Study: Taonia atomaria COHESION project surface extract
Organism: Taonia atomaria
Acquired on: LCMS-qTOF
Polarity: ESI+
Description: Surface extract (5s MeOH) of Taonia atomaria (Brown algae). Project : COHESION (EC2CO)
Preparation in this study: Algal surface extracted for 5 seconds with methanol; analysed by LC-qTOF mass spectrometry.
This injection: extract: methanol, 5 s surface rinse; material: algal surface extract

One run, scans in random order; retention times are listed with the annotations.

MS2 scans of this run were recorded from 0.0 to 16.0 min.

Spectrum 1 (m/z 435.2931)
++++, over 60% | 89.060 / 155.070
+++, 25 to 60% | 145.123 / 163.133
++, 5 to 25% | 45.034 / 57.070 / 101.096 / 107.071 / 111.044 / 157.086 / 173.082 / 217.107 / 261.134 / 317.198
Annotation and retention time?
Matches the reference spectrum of Bis[2-(2-butoxyethoxy)ethyl] hexandioate. Formula C22H42O8, ion [M+H]+, structure CCCCOCCOCCOC(=O)CCCCC(=O)OCCOCCOCCCC. Observed at 8.8 min.
Fragment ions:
57.070: C4H9+
89.060: C4H9O2+
101.096: C6H13O+
107.071: C4H11O3+
111.044: C6H7O2+
145.123: C8H17O2+
155.070: C8H11O3+
157.086: C8H13O3+
163.133: C8H19O3+
217.107: C10H17O5+
261.134: C12H21O6+
317.198: C16H29O6+

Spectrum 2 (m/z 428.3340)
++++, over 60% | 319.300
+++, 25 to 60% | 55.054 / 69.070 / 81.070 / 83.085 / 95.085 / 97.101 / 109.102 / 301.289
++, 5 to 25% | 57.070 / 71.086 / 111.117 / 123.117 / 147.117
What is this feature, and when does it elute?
Composition C24H46NO5+; not identified further. Estimated probability 0.98. Observed at 9.8 min.
Fragment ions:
55.054: C4H7+
57.070: C4H9+
69.070: C5H9+
71.086: C5H11+
81.070: C6H9+
83.085: C6H11+
95.085: C7H11+
97.101: C7H13+
109.102: C8H13+
111.117: C8H15+
123.117: C9H15+
147.117: C11H15+
301.289: C22H37+
319.300: C22H39O+

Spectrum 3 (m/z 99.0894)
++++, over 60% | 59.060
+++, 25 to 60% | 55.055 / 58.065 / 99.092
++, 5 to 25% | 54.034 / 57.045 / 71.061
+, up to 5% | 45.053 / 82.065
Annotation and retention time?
Composition C5H11N2+; not identified further. Likely class: Organonitrogen compounds. Estimated probability 0.91. Observed at 13.5 min.
Fragment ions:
54.034: C3H4N+ loss of C2H7N
55.055: C4H7+ loss of CH4N2
57.045: C2H5N2+ loss of C3H6
58.065: C3H8N+ loss of C2H3N
59.060: C2H7N2+ loss of C3H4
71.061: C3H7N2+ loss of C2H4
99.092: C5H11N2+ (precursor)

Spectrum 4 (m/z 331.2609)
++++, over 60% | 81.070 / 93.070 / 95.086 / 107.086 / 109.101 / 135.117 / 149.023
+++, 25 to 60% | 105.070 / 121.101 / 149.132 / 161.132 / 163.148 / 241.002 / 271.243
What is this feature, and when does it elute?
Composition C22H35O2+; not identified further. Estimated probability 0.99. Observed at 9.1 min.
Fragment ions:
81.070: C6H9+
93.070: C7H9+
95.086: C7H11+
105.070: C8H9+
107.086: C8H11+
109.101: C8H13+
121.101: C9H13+
135.117: C10H15+
149.132: C11H17+
161.132: C12H17+
163.148: C12H19+
271.243: C20H31+ loss of C2H4O2

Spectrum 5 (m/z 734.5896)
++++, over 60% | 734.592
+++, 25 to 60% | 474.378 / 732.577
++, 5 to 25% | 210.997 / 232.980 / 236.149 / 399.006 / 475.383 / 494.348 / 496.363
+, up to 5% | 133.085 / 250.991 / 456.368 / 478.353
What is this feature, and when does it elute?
DGTS or DGTA betaine lipid; DGTS 34:3; C44H79NO7; [M+H]+. Observed at 11.5 min.
Fragment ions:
236.149: C10H22NO5+
456.368: C26H50NO5+
474.378: C26H52NO6+
478.353: C28H48NO5+
494.348: C28H48NO6+
496.363: C28H50NO6+
734.592: C44H80NO7+ (precursor)

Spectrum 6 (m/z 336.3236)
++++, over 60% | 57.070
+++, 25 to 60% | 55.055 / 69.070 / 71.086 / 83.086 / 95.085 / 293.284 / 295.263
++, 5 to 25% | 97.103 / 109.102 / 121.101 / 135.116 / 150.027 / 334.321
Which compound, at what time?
Composition C22H42NO+; not identified further. Estimated probability 0.94. Observed at 10.4 min.
Fragment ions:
55.055: C4H7+
57.070: C4H9+
69.070: C5H9+
71.086: C5H11+
83.086: C6H11+
95.085: C7H11+
109.102: C8H13+
121.101: C9H13+
135.116: C10H15+
293.284: C20H37O+ loss of C2H5N

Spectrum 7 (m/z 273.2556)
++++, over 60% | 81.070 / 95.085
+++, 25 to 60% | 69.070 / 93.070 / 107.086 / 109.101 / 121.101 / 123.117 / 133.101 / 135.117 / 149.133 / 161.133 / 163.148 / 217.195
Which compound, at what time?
Composition C20H33+; not identified further. Estimated probability 1.00. Observed at 9.6 min.
Fragment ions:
69.070: C5H9+
81.070: C6H9+
93.070: C7H9+
95.085: C7H11+
107.086: C8H11+
109.101: C8H13+
121.101: C9H13+
123.117: C9H15+
133.101: C10H13+
135.117: C10H15+
149.133: C11H17+
161.133: C12H17+
163.148: C12H19+
217.195: C16H25+ loss of C4H8

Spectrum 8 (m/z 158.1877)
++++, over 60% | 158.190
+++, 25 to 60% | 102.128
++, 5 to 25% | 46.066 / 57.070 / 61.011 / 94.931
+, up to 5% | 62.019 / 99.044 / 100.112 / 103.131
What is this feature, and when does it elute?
Likely formula C10H23N ([M+H]+, ion C10H24N+). Likely class: Organonitrogen compounds. Estimated probability 0.90. Observed at 15.4 min.
Fragment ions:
46.066: C2H8N+
57.070: C4H9+
100.112: C6H14N+ loss of C4H10
102.128: C6H16N+ loss of C4H8
158.190: C10H24N+ (precursor)
Candidates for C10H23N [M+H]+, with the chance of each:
N-butyl-N-ethylbutan-1-amine, CCCCN(CC)CCCC 0.06
N,N-dipropylbutan-1-amine, CCCCN(CCC)CCC 0.04
other 0.90

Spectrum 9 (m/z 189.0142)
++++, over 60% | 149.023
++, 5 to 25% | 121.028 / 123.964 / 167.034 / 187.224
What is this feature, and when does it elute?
Likely formula C8H6O4 ([M+Na]+, ion C8H6NaO4+). Estimated probability 0.98. Observed at 14.0 min.
Fragment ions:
121.028: C7H5O2+ loss of CHNaO2
149.023: C8H5O3+ loss of HNaO
Candidates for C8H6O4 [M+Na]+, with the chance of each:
Terephthalic acid, O=C(O)c1ccc(C(=O)O)cc1 0.38
Piperonylic Acid, O=C(O)c1ccc2c(c1)OCO2 0.03
3-(5-formylfuran-2-yl)prop-2-enoic acid, O=Cc1ccc(C=CC(=O)O)o1 0.03
other 0.56

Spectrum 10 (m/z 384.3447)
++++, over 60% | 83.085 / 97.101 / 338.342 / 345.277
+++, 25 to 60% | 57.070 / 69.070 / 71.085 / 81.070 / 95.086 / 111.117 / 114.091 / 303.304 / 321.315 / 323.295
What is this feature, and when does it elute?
Likely formula C23H45NO3 ([M+H]+, ion C23H46NO3+). Estimated probability 0.93. Observed at 10.2 min.
Fragment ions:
57.070: C4H9+
69.070: C5H9+
71.085: C5H11+
81.070: C6H9+
83.085: C6H11+
95.086: C7H11+
97.101: C7H13+
111.117: C8H15+
114.091: C6H12NO+
303.304: C22H39+ loss of CH7NO3
321.315: C22H41O+ loss of CH5NO2
323.295: C21H39O2+ loss of C2H7NO
338.342: C22H44NO+ loss of CH2O2
Candidates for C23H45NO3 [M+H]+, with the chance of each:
23-amino-23-oxotricosanoic acid, NC(=O)CCCCCCCCCCCCCCCCCCCCCC(=O)O 0.14
other 0.86

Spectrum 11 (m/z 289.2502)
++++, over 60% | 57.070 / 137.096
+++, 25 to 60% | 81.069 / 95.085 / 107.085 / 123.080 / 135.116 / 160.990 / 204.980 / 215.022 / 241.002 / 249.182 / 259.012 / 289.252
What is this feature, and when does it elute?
Composition C20H33O+; not identified further. Estimated probability 0.99. Observed at 8.4 min.
Fragment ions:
57.070: C4H9+
81.069: C6H9+
95.085: C7H11+
107.085: C8H11+
123.080: C8H11O+
135.116: C10H15+
137.096: C9H13O+
289.252: C20H33O+ (precursor)

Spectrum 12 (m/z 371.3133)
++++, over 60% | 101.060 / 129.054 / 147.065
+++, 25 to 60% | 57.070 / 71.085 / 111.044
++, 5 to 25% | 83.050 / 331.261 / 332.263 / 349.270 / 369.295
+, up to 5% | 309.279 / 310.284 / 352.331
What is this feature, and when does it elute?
C22H42O4, [M+H]+: Di(2-ethylhexyl) adipate or an isomer (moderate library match). CCCCC(CC)COC(=O)CCCCC(=O)OCC(CC)CCCC. Belongs to Lipids and lipid-like molecules > Fatty Acyls. Observed at 10.8 min.
Fragment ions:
57.070: C4H9+
71.085: C5H11+
101.060: C5H9O2+
111.044: C6H7O2+
129.054: C6H9O3+
147.065: C6H11O4+

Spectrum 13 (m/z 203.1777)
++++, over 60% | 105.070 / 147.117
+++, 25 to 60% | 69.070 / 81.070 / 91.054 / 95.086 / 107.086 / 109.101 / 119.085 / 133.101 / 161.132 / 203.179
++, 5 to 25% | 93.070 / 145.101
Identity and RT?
Composition C15H23+; not identified further. Estimated probability 1.00. Observed at 8.5 min.
Fragment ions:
69.070: C5H9+
81.070: C6H9+
91.054: C7H7+
93.070: C7H9+
95.086: C7H11+
105.070: C8H9+ loss of C7H14
107.086: C8H11+ loss of C7H12
109.101: C8H13+ loss of C7H10
119.085: C9H11+ loss of C6H12
133.101: C10H13+ loss of C5H10
145.101: C11H13+ loss of C4H10
147.117: C11H15+ loss of C4H8
161.132: C12H17+ loss of C3H6
203.179: C15H23+ (precursor)
